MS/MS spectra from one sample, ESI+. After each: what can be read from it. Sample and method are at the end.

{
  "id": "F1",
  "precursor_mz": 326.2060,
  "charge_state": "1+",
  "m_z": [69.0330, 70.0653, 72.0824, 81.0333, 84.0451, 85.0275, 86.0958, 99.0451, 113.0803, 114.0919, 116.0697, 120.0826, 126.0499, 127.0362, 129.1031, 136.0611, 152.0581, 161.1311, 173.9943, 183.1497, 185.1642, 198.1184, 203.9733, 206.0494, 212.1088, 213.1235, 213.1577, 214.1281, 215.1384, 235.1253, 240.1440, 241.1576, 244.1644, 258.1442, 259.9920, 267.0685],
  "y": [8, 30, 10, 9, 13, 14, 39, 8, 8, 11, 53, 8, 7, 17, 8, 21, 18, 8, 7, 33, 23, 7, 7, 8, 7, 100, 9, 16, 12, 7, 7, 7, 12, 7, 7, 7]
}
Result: Likely formula C16H27N3O4 ([M+H]+, ion C16H28N3O4+). (p = 0.99). Retention 109 s.
Ranked candidates for C16H27N3O4 [M+H]+: 0.44 Ile-Pro-Pro, CCC(C)C(N)C(=O)N1CCCC1C(=O)N1CCCC1C(=O)O; 0.34 Leu-Pro-Pro, CC(C)CC(N)C(=O)N1CCCC1C(=O)N1CCCC1C(=O)O; 0.22 something else
Assigned peaks: 69.0330 C4H5O+; 70.0653 C4H8N+; 81.0333 C5H5O+; 84.0451 C4H6NO+; 85.0275 C4H5O2+; 86.0958 C5H12N+; 114.0919 C6H12NO+; 116.0697 C5H10NO2+; 127.0362 C4H5N3O2+•; 136.0611 C4H10NO4+ (loss of C12H18N2); 152.0581 C7H8N2O2+•; 161.1311 C12H17+ (loss of C4H11N3O4); 183.1497 C10H19N2O+ (loss of C6H9NO3); 185.1642 C10H21N2O+ (loss of C6H7NO3); 213.1235 C10H17N2O3+ (loss of C6H11NO); 213.1577 C11H21N2O2+ (loss of C5H7NO2); 215.1384 C10H19N2O3+ (loss of C6H9NO); 244.1644 C11H22N3O3+ (loss of C5H6O); 258.1442 C11H20N3O4+ (loss of C5H8)

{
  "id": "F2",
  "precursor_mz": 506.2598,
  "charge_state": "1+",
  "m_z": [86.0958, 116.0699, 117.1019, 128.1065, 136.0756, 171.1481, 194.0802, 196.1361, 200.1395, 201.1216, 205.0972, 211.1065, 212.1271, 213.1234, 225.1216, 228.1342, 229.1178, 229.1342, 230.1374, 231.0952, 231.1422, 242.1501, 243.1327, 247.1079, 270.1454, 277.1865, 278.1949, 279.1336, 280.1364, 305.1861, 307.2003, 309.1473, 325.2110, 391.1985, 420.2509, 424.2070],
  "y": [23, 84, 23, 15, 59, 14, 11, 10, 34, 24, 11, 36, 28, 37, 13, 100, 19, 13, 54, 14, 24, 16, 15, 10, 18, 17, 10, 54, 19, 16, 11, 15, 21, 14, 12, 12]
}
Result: Likely formula C24H35N5O7 ([M+H]+, ion C24H36N5O7+). (p = 0.93). Retention 139 s.
Ranked candidates for C24H35N5O7 [M+H]+: 0.22 CC(C)C(N)C(=O)NC(CCC(N)=O)C(=O)NC(Cc1ccc(O)cc1)C(=O)N1CCCC1C(=O)O (in silico); 0.78 something else
Assigned peaks: 86.0958 C5H12N+; 116.0699 C5H10NO2+; 117.1019 C5H13N2O+; 128.1065 C7H14NO+; 136.0756 C8H10NO+; 171.1481 C9H19N2O+; 194.0802 C10H12NO3+; 200.1395 C9H18N3O2+; 205.0972 C11H13N2O2+; 211.1065 C10H15N2O3+; 212.1271 C11H18NO3+; 213.1234 C10H17N2O3+; 225.1216 C11H17N2O3+; 228.1342 C10H18N3O3+; 229.1178 C10H17N2O4+; 229.1342 C14H17N2O+; 230.1374 C11H20NO4+; 242.1501 C11H20N3O3+; 243.1327 C11H19N2O4+; 247.1079 C13H15N2O3+; 277.1865 C11H25N4O4+; 279.1336 C14H19N2O4+; 305.1861 C17H25N2O3+; 307.2003 C17H27N2O3+ (loss of C7H9N3O4); 309.1473 C20H21O3+ (loss of C4H15N5O4); 325.2110 C17H29N2O4+ (loss of C7H7N3O3); 420.2509 C22H34N3O5+ (loss of C2H2N2O2); 424.2070 C20H30N3O7+ (loss of C4H6N2)

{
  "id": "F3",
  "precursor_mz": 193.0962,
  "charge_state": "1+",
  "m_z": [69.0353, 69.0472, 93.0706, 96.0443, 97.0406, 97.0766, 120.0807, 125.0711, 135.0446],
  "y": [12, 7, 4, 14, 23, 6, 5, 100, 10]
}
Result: Ion formula C10H13N2O2+; adduct and structure open. (p = 0.99). Retention 140 s.
Ranked candidates for C10H12N2O2 [M+H]+: 0.45 Azetidomonamide B, CC=CC(=O)NC1=CC(=O)C2CCN12; 0.55 something else
Assigned peaks: 96.0443 C5H6NO+ (loss of C5H7NO); 97.0406 C4H5N2O+ (loss of C6H8O); 97.0766 C5H9N2+ (loss of C5H4O2); 120.0807 C8H10N+ (loss of C2H3NO2); 125.0711 C6H9N2O+ (loss of C4H4O); 135.0446 C8H7O2+ (loss of C2H6N2)

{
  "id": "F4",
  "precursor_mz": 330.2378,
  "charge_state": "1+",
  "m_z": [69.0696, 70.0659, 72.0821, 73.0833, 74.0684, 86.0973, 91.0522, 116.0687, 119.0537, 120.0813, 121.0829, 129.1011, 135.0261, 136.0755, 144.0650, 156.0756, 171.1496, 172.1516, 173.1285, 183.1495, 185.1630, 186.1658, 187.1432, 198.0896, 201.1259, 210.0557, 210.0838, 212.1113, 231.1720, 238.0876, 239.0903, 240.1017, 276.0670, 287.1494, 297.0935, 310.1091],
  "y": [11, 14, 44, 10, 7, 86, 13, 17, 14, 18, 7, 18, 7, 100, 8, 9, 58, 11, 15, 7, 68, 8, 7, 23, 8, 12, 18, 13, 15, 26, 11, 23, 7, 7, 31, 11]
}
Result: Likely formula C16H31N3O4 ([M+H]+, ion C16H32N3O4+). (p = 0.95). Retention 144 s.
Assigned peaks: 69.0696 C5H9+; 70.0659 C4H8N+; 86.0973 C5H12N+; 120.0813 C8H10N+; 129.1011 C6H13N2O+; 136.0755 C8H10NO+ (loss of C8H22N2O3); 144.0650 C6H10NO3+ (loss of C10H22N2O); 156.0756 C6H10N3O2+ (loss of C10H22O2); 171.1496 C9H19N2O+ (loss of C7H13NO3); 173.1285 C8H17N2O2+ (loss of C8H15NO2); 183.1495 C10H19N2O+ (loss of C6H13NO3); 185.1630 C10H21N2O+ (loss of C6H11NO3); 187.1432 C9H19N2O2+ (loss of C7H13NO2); 198.0896 C10H14O4+•; 201.1259 C14H17O+ (loss of C2H15N3O3); 231.1720 C14H21N3+•

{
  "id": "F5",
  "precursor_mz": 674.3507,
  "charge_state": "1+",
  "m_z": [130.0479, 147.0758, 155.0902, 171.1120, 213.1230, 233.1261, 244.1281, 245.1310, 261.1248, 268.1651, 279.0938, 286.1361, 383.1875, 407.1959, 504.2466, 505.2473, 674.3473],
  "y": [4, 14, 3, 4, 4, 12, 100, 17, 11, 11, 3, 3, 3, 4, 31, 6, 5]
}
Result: Likely formula C32H47N7O9 ([M+H]+, ion C32H48N7O9+). (p = 0.96). Retention 144 s.
Ranked candidates for C32H47N7O9 [M+H]+: 0.51 CC(N)C(=O)NC(C(=O)N1CCCC1C(=O)NC(Cc1ccc(O)cc1)C(=O)N1CCCC1C(=O)NC(CCC(N)=O)C(=O)O)C(C)C; 0.49 something else
Assigned peaks: 147.0758 C5H11N2O3+; 171.1120 C8H15N2O2+; 213.1230 C10H17N2O3+; 268.1651 C13H22N3O3+; 407.1959 C24H27N2O4+; 674.3473 C32H48N7O9+ (precursor)

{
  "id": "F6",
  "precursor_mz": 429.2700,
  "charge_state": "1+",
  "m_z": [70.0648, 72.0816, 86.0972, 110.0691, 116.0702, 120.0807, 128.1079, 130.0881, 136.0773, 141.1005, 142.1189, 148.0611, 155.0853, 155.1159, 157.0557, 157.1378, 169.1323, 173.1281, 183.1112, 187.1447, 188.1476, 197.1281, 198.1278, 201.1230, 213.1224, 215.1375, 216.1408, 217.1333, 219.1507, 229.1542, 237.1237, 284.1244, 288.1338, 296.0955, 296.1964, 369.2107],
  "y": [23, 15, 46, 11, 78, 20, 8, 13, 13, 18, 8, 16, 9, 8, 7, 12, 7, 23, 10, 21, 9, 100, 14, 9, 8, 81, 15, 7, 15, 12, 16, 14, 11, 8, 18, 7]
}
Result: Ion formula C20H37N4O6+; adduct and structure open. (p = 0.92). Retention 157 s.
Assigned peaks: 70.0648 C4H8N+; 72.0816 C4H10N+; 86.0972 C5H12N+; 116.0702 C5H10NO2+; 120.0807 C8H10N+; 148.0611 C5H10NO4+; 155.0853 C12H11+; 169.1323 C9H17N2O+; 173.1281 C8H17N2O2+; 183.1112 C9H15N2O2+; 187.1447 C9H19N2O2+; 197.1281 C10H17N2O2+; 198.1278 C14H16N+; 201.1230 C9H17N2O3+; 213.1224 C10H17N2O3+; 215.1375 C10H19N2O3+; 217.1333 C13H17N2O+; 229.1542 C11H21N2O3+; 237.1237 C12H17N2O3+ (loss of C8H20N2O3); 284.1244 C12H18N3O5+ (loss of C8H19NO); 288.1338 C17H20O4+•; 296.1964 C15H26N3O3+ (loss of C5H11NO3); 369.2107 C17H29N4O5+ (loss of C3H8O)

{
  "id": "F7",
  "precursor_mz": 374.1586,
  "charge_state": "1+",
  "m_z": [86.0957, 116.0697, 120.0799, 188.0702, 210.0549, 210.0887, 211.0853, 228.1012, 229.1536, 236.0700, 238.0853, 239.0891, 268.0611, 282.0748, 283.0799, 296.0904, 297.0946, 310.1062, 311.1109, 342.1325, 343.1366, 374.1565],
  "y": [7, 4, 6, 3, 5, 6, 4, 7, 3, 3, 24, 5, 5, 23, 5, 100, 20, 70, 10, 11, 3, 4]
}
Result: Likely formula C20H23NO6 ([M+H]+, ion C20H24NO6+). (p = 0.92). Retention 172 s.
Assigned peaks: 86.0957 C5H12N+; 116.0697 C5H10NO2+; 120.0799 C8H10N+; 210.0549 C13H8NO2+ (loss of C7H16O4); 228.1012 C14H14NO2+ (loss of C6H10O4); 238.0853 C15H12NO2+ (loss of C5H12O4); 296.0904 C17H14NO4+ (loss of C3H10O2); 310.1062 C18H16NO4+ (loss of C2H8O2); 342.1325 C19H20NO5+ (loss of CH4O); 374.1565 C20H24NO6+ (precursor)

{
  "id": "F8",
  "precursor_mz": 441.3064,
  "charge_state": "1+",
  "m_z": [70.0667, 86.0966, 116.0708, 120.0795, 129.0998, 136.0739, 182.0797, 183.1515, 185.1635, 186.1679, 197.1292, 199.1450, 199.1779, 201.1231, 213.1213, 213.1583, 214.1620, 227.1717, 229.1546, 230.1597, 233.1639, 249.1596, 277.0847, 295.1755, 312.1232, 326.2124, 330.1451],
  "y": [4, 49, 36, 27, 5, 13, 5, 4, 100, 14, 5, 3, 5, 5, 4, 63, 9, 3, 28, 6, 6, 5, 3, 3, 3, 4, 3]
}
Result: Likely formula C22H40N4O5 ([M+H]+, ion C22H41N4O5+). (p = 0.95). Retention 181 s.
Assigned peaks: 86.0966 C5H12N+; 116.0708 C5H10NO2+; 120.0795 C8H10N+; 136.0739 C6H8N4+•; 182.0797 C9H12NO3+; 185.1635 C10H21N2O+; 197.1292 C10H17N2O2+; 201.1231 C9H17N2O3+; 213.1583 C11H21N2O2+; 229.1546 C11H21N2O3+; 233.1639 C14H21N2O+; 249.1596 C14H21N2O2+ (loss of C8H20N2O3)

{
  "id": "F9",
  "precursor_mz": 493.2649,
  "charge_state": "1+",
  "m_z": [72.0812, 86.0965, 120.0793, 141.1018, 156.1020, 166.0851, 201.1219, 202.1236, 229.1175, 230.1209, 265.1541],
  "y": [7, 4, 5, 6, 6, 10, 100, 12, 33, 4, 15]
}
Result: Ion formula C24H37N4O7+; adduct and structure open. (p = 0.94). Retention 195 s.
Assigned peaks: 72.0812 C4H10N+; 86.0965 C5H12N+; 120.0793 C8H10N+; 141.1018 C7H13N2O+; 156.1020 C8H14NO2+; 166.0851 C9H12NO2+; 201.1219 C9H17N2O3+; 229.1175 C10H17N2O4+; 265.1541 C14H21N2O3+

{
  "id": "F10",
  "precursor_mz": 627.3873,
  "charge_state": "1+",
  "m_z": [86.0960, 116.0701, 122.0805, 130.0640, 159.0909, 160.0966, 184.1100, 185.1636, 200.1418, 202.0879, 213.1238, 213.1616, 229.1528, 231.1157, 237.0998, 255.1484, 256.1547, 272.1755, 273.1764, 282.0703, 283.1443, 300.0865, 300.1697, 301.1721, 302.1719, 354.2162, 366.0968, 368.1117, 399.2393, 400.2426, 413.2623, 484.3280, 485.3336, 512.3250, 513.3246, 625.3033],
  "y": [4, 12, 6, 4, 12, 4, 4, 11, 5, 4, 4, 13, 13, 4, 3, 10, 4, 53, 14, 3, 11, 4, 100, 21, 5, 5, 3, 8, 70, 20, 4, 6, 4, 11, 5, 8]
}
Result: Likely formula C33H50N6O6 ([M+H]+, ion C33H51N6O6+). (p = 0.92). Retention 227 s.
Assigned peaks: 116.0701 C5H10NO2+; 122.0805 C4H12NO3+; 130.0640 C9H8N+; 159.0909 C10H11N2+; 185.1636 C10H21N2O+; 200.1418 C14H18N+; 213.1238 C10H17N2O3+; 213.1616 C16H21+; 255.1484 C16H19N2O+; 272.1755 C16H22N3O+; 283.1443 C17H19N2O2+; 300.1697 C17H22N3O2+; 354.2162 C21H28N3O2+; 368.1117 C20H18NO6+; 399.2393 C22H31N4O3+; 513.3246 C32H41N4O2+ (loss of CH10N2O4)

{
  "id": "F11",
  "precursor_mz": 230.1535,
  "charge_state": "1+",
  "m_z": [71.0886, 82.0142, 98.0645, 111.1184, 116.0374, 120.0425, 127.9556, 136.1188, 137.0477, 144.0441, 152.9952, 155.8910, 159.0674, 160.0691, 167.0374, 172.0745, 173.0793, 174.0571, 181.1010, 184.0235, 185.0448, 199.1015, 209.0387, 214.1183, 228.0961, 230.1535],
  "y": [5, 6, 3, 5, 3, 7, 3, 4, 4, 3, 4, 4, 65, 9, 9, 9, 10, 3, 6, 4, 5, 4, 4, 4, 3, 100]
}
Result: Likely formula C15H19NO ([M+H]+, ion C15H20NO+). (p = 0.95). Retention 288 s.
Ranked candidates for C15H19NO [M+H]+: 0.11 2-hexyl-1H-quinolin-4-one, CCCCCCc1cc(=O)c2ccccc2[nH]1 (in silico); 0.03 CC(C)CCCc1cc(=O)c2ccccc2[nH]1 (in silico); 0.86 something else
Assigned peaks: 144.0441 C9H6NO+ (loss of C6H14); 159.0674 C10H9NO+•; 172.0745 C11H10NO+ (loss of C4H10); 181.1010 C14H13+ (loss of CH7NO); 230.1535 C15H20NO+ (precursor)

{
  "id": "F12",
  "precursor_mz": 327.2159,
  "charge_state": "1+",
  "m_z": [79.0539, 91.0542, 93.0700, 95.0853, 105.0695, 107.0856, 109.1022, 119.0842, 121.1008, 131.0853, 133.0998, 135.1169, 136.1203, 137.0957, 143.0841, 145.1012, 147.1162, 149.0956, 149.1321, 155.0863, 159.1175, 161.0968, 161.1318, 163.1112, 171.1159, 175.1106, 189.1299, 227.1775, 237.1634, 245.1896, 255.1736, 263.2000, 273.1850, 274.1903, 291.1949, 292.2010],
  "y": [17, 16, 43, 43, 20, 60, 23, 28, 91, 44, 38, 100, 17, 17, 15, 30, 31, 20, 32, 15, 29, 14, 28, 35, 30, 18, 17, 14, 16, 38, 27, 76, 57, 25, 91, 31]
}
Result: Likely formula C18H30O5 ([M+H]+, ion C18H31O5+). (p = 0.83). Retention 321 s.
Assigned peaks: 79.0539 C6H7+; 91.0542 C7H7+; 93.0700 C7H9+; 95.0853 C7H11+; 105.0695 C8H9+; 107.0856 C8H11+; 119.0842 C9H11+; 121.1008 C9H13+; 131.0853 C10H11+ (loss of C8H20O5); 133.0998 C10H13+ (loss of C8H18O5); 135.1169 C10H15+ (loss of C8H16O5); 137.0957 C9H13O+ (loss of C9H18O4); 143.0841 C11H11+ (loss of C7H20O5); 145.1012 C11H13+ (loss of C7H18O5); 147.1162 C11H15+ (loss of C7H16O5); 149.0956 C10H13O+ (loss of C8H18O4); 149.1321 C11H17+ (loss of C7H14O5); 159.1175 C12H15+ (loss of C6H16O5); 161.1318 C12H17+ (loss of C6H14O5); 163.1112 C11H15O+ (loss of C7H16O4); 171.1159 C13H15+ (loss of C5H16O5); 175.1106 C12H15O+ (loss of C6H16O4); 227.1775 C17H23+ (loss of CH8O5); 237.1634 C18H21+ (loss of H10O5); 245.1896 C17H25O+ (loss of CH6O4); 255.1736 C18H23O+ (loss of H8O4); 263.2000 C17H27O2+ (loss of CH2O2 + H2O); 273.1850 C18H25O2+ (loss of 3 H2O); 291.1949 C18H27O3+ (loss of 2 H2O)

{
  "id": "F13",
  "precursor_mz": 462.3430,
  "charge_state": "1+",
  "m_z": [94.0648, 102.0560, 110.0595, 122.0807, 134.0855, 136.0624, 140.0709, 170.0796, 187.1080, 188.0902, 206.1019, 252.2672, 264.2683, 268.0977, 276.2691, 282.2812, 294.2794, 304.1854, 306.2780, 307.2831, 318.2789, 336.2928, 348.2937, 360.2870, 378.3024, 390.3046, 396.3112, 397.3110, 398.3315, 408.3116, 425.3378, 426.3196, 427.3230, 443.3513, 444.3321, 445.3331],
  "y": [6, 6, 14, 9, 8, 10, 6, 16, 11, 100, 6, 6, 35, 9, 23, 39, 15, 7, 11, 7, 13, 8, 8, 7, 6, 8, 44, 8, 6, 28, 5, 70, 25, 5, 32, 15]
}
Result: Likely formula C24H47NO7 ([M+H]+, ion C24H48NO7+). (p = 0.92). Retention 330 s.
Ranked candidates for C24H47NO7 [M+H]+: 0.07 CCCCCCCCCCCCCC=CC(O)C(CO)NC(C=O)C(O)C(O)C(O)CO (in silico); 0.05 CCCCCCCC(CCCCCC=CC(O)C(N)CO)C1OC(CO)C(O)C(O)C1O; 0.04 CCCCCCCCCCCCCC=CC(O)(C(N)CO)C1OC(CO)C(O)C(O)C1O; 0.84 something else
Assigned peaks: 94.0648 C6H8N+; 110.0595 C6H8NO+; 122.0807 C4H12NO3+; 140.0709 C7H10NO2+; 170.0796 C8H12NO3+; 188.0902 C8H14NO4+; 206.1019 C8H16NO5+; 252.2672 C17H34N+; 264.2683 C18H34N+ (loss of C6H14O7); 294.2794 C19H36NO+ (loss of C5H12O6); 318.2789 C21H36NO+ (loss of C3H12O6); 360.2870 C23H38NO2+ (loss of CH10O5); 396.3112 C23H42NO4+ (loss of CH6O3); 408.3116 C24H42NO4+ (loss of 3 H2O); 426.3196 C24H44NO5+ (loss of 2 H2O); 444.3321 C24H46NO6+ (loss of H2O)

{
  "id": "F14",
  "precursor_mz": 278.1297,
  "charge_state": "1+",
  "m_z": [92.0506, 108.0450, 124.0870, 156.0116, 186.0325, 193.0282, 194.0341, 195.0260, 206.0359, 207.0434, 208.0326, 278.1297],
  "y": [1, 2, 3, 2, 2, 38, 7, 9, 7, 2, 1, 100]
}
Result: Likely formula C16H20ClNO ([M+H]+, ion C16H21ClNO+). (p = 0.99). Retention 351 s.
Assigned peaks: 108.0450 C6H6NO+ (loss of C10H15Cl); 193.0282 C10H8ClNO+•; 206.0359 C11H9ClNO+ (loss of C5H12); 278.1297 C16H21ClNO+ (precursor)

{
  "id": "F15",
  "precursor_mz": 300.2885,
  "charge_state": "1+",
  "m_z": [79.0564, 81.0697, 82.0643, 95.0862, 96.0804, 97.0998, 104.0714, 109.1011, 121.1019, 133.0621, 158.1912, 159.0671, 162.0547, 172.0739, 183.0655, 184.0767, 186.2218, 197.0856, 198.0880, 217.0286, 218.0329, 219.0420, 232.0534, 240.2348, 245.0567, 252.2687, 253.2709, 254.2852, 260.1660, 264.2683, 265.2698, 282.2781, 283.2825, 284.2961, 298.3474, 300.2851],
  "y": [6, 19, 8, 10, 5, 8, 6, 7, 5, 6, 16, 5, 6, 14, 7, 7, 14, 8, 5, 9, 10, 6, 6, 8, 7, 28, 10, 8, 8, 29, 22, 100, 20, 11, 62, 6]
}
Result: Ion formula C18H38NO2+; adduct and structure open. (p = 1.00). Retention 371 s.
Assigned peaks: 81.0697 C6H9+; 82.0643 C5H8N+; 95.0862 C7H11+; 96.0804 C6H10N+; 97.0998 C7H13+; 104.0714 C4H10NO2+ (loss of C14H28); 109.1011 C8H13+ (loss of C10H25NO2); 121.1019 C9H13+ (loss of C9H25NO2); 186.2218 C12H28N+ (loss of C6H10O2); 252.2687 C17H34N+ (loss of CH4O2); 254.2852 C17H36N+ (loss of CH2O2); 264.2683 C18H34N+ (loss of 2 H2O); 282.2781 C18H36NO+ (loss of H2O); 300.2851 C18H38NO2+ (precursor)

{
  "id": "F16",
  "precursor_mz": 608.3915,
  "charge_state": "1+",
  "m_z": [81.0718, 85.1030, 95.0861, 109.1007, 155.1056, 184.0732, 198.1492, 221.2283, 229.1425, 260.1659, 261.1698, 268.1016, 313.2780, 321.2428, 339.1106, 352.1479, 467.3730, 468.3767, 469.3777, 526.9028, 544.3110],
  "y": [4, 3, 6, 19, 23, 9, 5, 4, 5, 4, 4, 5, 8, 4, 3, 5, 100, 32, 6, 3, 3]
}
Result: Ion formula C30H59NO9P+; adduct and structure open. (p = 1.00). Retention 462 s.
Assigned peaks: 95.0861 C7H11+; 109.1007 C8H13+; 155.1056 C9H15O2+; 184.0732 C5H15NO4P+; 198.1492 C11H20NO2+; 229.1425 C12H21O4+; 261.1698 C13H25O5+; 321.2428 C20H33O3+; 467.3730 C28H51O5+ (loss of C2H8NO4P)

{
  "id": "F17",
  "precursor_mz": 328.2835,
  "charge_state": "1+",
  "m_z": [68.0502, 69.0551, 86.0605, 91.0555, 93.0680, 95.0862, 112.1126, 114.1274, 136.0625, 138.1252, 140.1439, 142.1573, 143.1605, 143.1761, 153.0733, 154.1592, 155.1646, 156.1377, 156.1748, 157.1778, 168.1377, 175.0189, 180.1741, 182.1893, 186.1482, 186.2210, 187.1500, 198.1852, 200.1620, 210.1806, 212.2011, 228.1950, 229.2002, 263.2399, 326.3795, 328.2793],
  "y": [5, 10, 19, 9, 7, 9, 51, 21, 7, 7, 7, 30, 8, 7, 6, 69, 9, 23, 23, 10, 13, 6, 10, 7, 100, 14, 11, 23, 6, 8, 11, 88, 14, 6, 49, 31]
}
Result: Ion formula C19H38NO3+; adduct and structure open. (p = 0.91). Retention 493 s.
Assigned peaks: 68.0502 C4H6N+; 86.0605 C4H8NO+; 95.0862 C7H11+; 112.1126 C7H14N+; 114.1274 C7H16N+; 140.1439 C9H18N+ (loss of C10H20O3); 154.1592 C10H20N+ (loss of C9H18O3); 156.1377 C9H18NO+ (loss of C10H20O2); 156.1748 C10H22N+ (loss of C9H16O3); 168.1377 C10H18NO+ (loss of C9H20O2); 180.1741 C12H22N+ (loss of C7H16O3); 182.1893 C12H24N+ (loss of C7H14O3); 186.1482 C10H20NO2+ (loss of C9H18O); 186.2210 C12H28N+ (loss of C7H10O3); 198.1852 C12H24NO+ (loss of C7H14O2); 212.2011 C13H26NO+ (loss of C6H12O2); 228.1950 C13H26NO2+ (loss of C6H12O)

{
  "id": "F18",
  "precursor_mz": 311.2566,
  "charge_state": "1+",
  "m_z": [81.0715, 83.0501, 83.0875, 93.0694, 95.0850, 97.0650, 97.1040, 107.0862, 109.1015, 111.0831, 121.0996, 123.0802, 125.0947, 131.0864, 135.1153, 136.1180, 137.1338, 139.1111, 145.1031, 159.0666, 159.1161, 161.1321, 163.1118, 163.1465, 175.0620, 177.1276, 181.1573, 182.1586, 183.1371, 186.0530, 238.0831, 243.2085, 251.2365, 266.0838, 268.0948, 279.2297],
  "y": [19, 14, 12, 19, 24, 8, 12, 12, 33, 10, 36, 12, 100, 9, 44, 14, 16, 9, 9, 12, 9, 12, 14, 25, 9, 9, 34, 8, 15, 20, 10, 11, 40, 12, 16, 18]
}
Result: Ion formula C19H35O3+; adduct and structure open. (p = 1.00). Retention 501 s.
Assigned peaks: 93.0694 C7H9+; 95.0850 C7H11+; 97.0650 C6H9O+; 107.0862 C8H11+; 109.1015 C8H13+; 121.0996 C9H13+ (loss of C10H22O3); 123.0802 C8H11O+ (loss of C11H24O2); 125.0947 C8H13O+ (loss of C11H22O2); 135.1153 C10H15+ (loss of C9H20O3); 139.1111 C9H15O+ (loss of C10H20O2); 159.1161 C12H15+ (loss of C7H20O3); 161.1321 C12H17+ (loss of C7H18O3); 163.1118 C11H15O+ (loss of C8H20O2); 163.1465 C12H19+ (loss of C7H16O3); 181.1573 C12H21O+ (loss of C7H14O2); 183.1371 C11H19O2+ (loss of C8H16O); 243.2085 C18H27+ (loss of CH8O3); 251.2365 C17H31O+ (loss of C2H4O2); 279.2297 C18H31O2+ (loss of CH4O)

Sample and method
Organism or sample type: Pseudomonas aeruginosa
Acquired on: impact
Study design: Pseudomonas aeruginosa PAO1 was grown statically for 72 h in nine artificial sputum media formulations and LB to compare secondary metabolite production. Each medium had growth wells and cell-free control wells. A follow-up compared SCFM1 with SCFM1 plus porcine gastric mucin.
Sample metadata: medium: Soothill artificial sputum medium; setting: static 24-well plate, 37 C; porcine gastric mucin % w/v: 0.5; strain: PAO1; time: 72 h
Dataset: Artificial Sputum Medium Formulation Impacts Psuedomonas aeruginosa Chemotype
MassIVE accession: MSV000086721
